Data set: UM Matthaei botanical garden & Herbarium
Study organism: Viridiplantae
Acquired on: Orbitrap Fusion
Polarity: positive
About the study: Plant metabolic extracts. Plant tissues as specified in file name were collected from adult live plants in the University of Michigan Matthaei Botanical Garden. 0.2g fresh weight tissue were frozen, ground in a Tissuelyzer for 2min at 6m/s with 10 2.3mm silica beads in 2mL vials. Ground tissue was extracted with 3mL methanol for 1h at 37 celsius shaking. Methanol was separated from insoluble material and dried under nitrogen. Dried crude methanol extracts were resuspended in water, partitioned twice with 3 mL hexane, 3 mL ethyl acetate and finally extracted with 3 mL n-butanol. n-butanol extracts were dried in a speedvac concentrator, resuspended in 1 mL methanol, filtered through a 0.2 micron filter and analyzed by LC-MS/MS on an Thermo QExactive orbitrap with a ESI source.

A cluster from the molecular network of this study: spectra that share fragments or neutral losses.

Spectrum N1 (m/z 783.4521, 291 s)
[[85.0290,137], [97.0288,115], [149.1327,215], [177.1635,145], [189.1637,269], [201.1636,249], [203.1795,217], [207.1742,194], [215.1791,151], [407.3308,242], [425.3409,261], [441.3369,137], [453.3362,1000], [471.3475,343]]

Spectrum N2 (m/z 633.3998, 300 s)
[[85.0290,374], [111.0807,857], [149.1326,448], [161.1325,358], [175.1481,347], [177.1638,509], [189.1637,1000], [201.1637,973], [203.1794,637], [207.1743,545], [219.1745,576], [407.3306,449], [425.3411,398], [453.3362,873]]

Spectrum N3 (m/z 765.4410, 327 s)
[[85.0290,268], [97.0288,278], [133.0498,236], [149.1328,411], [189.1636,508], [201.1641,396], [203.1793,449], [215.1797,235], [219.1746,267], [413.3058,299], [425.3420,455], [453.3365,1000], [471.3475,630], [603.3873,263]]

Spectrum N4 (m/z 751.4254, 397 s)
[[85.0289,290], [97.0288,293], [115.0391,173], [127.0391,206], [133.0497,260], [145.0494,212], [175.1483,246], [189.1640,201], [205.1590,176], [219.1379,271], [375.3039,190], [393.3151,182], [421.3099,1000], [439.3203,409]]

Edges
N1 vs N3: delta m/z 18.0111, +H2O
N1 vs N2: delta m/z 150.0523, +C5H10O5
N1 vs N4: delta m/z 32.0267, +CH4O

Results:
N1: [M+H]+ of C41H66O14. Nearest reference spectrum 3-Ara-28-Glc-Bayogenin, CC1(C)CCC2(C(=O)OC3OC(CO)C(O)C(O)C3O)CCC3(C)C(=CCC4C5(C)CC(O)C(OC6OCC(O)C(O)C6O)C(C)(CO)C5CCC43C)C2C1; the fit is partial, so an isomer is as likely. Compound class: Lipids and lipid-like molecules / Prenol lipids.
N3: C41H65O13+; most likely C41H64O13 as [M+H]+. No structure assigned.
N2: Composition C36H57O9+; not identified further. Class: Prenol lipids.
N4: Level 3: related to the [M+H]+ ion of Cauloside C, CC1(C)CCC2(C(=O)O)CCC3(C)C(=CCC4C5(C)CCC(OC6OCC(O)C(O)C6OC6OC(CO)C(O)C(O)C6O)C(C)(CO)C5CCC43C)C2C1, with -CH4 (-16.0313 Da). That gives C40H62O13 ([M+H]+). The link is tentative.
